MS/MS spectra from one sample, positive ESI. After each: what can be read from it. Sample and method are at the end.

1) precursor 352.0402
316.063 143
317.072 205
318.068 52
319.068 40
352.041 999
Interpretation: Likely formula C19H11Cl2N3 ([M+H]+, ion C19H12Cl2N3+). tR 460 s.
Structure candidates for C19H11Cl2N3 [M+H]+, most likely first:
- Cc1cc(-c2ccc(Cl)c(Cl)c2)n2c(nc3ccccc32)c1C#N 9%
- Clc1ccc2[nH]cc(-c3nccc4c3[nH]c3ccc(Cl)cc34)c2c1 (in silico) 9%
- Clc1ccc2c(-c3nccc4c3[nH]c3ccc(Cl)cc34)c[nH]c2c1 (in silico) 5%
- other 77%

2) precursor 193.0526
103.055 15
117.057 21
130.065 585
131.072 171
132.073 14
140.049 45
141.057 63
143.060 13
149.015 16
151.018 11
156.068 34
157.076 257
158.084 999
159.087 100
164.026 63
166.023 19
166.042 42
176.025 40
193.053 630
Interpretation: Likely formula C10H9ClN2 ([M+H]+, ion C10H10ClN2+). tR 462 s.

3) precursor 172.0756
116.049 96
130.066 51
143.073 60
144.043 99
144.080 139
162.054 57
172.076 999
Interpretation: Fragments: 144.080 C10H10N+, 144.043 C9H6NO+, 116.049 C8H6N+. The ion is C11H10NO+. tR 470 s.

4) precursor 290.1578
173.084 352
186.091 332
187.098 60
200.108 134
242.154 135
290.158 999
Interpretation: Main product ions: 242.154 C16H20NO+, 200.108 C13H14NO+, 186.091 C12H12NO+. Likely formula C17H23NOS ([M+H]+, ion C17H24NOS+). Likely class: Quinolines and derivatives. tR 488 s.
Structure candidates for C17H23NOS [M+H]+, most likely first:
- CSCCCCCCc1cc(=O)c2ccccc2n1C (in silico) 16%
- CSCCCCCCc1[nH]c2ccccc2c(=O)c1C (in silico) 6%
- other 78%

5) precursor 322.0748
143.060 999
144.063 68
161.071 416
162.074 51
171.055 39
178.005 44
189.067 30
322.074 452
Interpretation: Likely formula C18H12ClN3O ([M+H]+, ion C18H13ClN3O+). tR 500 s.

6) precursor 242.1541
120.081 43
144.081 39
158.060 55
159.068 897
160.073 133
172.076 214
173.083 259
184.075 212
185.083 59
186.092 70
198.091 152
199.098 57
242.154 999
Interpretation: The precursor loses C4H8 (butene) to 186.092. Putatively 2-(hept-2-en-1-yl)quinolin-4(1H)-one (C16H19NO, [M+H]+): CCCCC=CCc1cc(=O)c2ccccc2[nH]1. Class: Organoheterocyclic compounds / Quinolines and derivatives. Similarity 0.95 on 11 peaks. tR 512 s.

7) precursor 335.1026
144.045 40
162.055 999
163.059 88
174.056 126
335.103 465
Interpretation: Likely formula C19H14N2O4 ([M+H]+, ion C19H15N2O4+). tR 517 s.
Structure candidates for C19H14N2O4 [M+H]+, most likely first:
- O=c1[nH]c2ccccc2c(O)c1Cc1c(O)c2ccccc2[nH]c1=O 34%
- other 66%

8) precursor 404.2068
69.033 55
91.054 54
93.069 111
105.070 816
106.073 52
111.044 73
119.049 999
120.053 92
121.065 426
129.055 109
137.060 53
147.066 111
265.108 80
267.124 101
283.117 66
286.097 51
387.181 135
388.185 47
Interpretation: Peaks explained: 121.065 C8H9O+, 119.049 C8H7O+, 105.070 C8H9+. Likely formula C22H26O6 ([M+NH4]+, ion C22H30NO6+). tR 519 s.
Structure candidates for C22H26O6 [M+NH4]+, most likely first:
- Cc1ccc(C2OC3COC(c4ccc(C)cc4)OC3C(C(O)CO)O2)cc1 27%
- Cc1ccc(C2OCC(C(O)C(O)C3COC(c4ccc(C)cc4)O3)O2)cc1 7%
- Cc1ccccc1C1OC2COC(c3ccccc3C)OC2C(C(O)CO)O1 4%
- Cc1ccc(C2OCC(C3OC(c4ccc(C)cc4)OC3C(O)CO)O2)cc1 4%
- Cc1cccc(C2OC3COC(c4cccc(C)c4)OC3C(C(O)CO)O2)c1 3%
- other 55%

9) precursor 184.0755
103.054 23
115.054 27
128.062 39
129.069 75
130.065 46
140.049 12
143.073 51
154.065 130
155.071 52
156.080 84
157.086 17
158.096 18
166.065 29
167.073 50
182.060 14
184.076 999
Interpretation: The ion is C12H10NO+. tR 524 s.

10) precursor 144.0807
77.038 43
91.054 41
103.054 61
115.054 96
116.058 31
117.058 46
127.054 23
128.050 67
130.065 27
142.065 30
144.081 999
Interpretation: Assigned ions: 130.065 C9H8N+, 128.050 C9H6N+, 115.054 C9H7+, 103.054 C8H7+, 91.054 C7H7+, 77.038 C6H5+. The ion is C10H10N+. Likely class: Indoles and derivatives. tR 524 s.

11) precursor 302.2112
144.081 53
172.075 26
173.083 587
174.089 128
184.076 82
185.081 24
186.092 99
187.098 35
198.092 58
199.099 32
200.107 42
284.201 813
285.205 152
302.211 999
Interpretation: Fragments: 284.201 C19H26NO+, 200.107 C13H14NO+, 186.092 C12H12NO+, 144.081 C10H10N+. Likely formula C19H27NO2 ([M+H]+, ion C19H28NO2+). Likely class: Quinolines and derivatives. tR 524 s.
Structure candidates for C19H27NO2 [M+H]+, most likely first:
- CCCCCCCCCc1c(C)c(O)c2ccccc2[n+]1[O-] 26%
- Cc1c(CCCCCCCCCO)[nH]c2ccccc2c1=O (in silico) 4%
- other 70%

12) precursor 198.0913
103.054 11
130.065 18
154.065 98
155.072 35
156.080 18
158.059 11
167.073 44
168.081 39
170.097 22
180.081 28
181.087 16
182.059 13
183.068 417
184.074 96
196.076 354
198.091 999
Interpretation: Main product ions: 180.081 C13H10N+, 168.081 C12H10N+, 154.065 C11H8N+. The ion is C13H12NO+. tR 525 s.

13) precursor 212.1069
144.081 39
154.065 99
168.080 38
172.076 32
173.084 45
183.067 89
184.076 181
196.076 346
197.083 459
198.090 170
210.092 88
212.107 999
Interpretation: Assigned ions: 196.076 C13H10NO+, 184.076 C12H10NO+, 154.065 C11H8N+. Level 4: C14H13NO | [M+H]+. tR 526 s.

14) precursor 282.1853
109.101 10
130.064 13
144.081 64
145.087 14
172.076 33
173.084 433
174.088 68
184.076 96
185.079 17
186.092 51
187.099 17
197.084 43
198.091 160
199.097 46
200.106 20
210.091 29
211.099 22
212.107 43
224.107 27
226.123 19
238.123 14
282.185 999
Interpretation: Main product ions: 212.107 C14H14NO+, 198.091 C13H12NO+, 186.092 C12H12NO+, 184.076 C12H10NO+, 172.076 C11H10NO+, 144.081 C10H10N+. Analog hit: 2-(2-Heptenyl)-3-methyl-4-quinolinol | CCCCC=CCc1[nH]c2ccccc2c(=O)c1C | [M+H]+ | delta +26.0157 | +C2H2. Formula C19H23NO, [M+H]+. Likely change: C2H2 more (two carbons and a double bond). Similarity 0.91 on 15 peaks. tR 575 s.

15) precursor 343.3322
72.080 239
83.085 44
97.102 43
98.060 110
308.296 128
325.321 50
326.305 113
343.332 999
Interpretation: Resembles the [M+H]+ spectrum of 3-hydroxylauroyl putrescine (CCCCCCCCCC(O)CC(=O)NCCCCN, m/z 287.2693); the precursor differs by +C4H8. Ion C20H43N2O2+, neutral C20H42N2O2. Most simply C4H8 more (longer chain), position undetermined. The link is tentative. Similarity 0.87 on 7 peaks. tR 596 s.

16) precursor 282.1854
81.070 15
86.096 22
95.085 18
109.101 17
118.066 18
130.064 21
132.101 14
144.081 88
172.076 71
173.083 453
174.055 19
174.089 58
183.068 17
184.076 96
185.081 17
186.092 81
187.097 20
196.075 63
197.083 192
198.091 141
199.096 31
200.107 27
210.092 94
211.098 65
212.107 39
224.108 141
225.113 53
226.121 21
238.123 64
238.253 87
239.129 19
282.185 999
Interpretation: Likely formula C19H23NO ([M+H]+, ion C19H24NO+). Likely class: Quinolines and derivatives. tR 600 s.
Structure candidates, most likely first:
- CCCCC=CC=CCc1[nH]c2ccccc2c(=O)c1C as [M+H]+ (in silico) 16%
- 1-hydroxy-3-methyl-2-[(E)-non-2-enyl]quinolin-4-one, CCCCCCC=CCc1c(C)c(=O)c2ccccc2n1O as [M+H-H2O]+ 4%
- other 80%

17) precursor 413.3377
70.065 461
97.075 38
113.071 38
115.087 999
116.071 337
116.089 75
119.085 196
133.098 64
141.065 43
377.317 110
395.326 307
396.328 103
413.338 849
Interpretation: Peaks explained: 395.326 C23H43N2O3+, 116.071 C5H10NO2+, 115.087 C5H11N2O+, 70.065 C4H8N+. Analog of FA 16:1 amide of ornithine; mass difference +44.0262, +C2H4O. That gives C23H44N2O4 ([M+H]+). Treat the relationship as a lead only. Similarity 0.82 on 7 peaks. tR 602 s.

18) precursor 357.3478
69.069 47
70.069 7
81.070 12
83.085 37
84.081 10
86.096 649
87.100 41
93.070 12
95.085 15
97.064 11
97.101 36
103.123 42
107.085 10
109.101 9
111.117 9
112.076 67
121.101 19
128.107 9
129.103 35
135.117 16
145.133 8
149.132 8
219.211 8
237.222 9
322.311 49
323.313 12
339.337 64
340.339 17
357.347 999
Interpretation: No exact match. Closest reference: 3-hydroxytetradecanoyl cadaverine, CCCCCCCCCCCC(O)CC(=O)NCCCCCN ([M+H]+ 329.3163), shifted by +28.0313 (+C2H4). Likely C21H44N2O2, observed as [M+H]+. Probably C2H4 more (chain two carbons longer, or two methyls); the site is not known. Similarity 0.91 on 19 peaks. tR 604 s.

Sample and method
Species: Burkholderia
Acquired on: impact
Sample: medium: LB; time: 48 h; strain: Burkholderia ambifaria H14274; extract: ethyl acetate
Dataset: Burkholderia trimethoprim LB
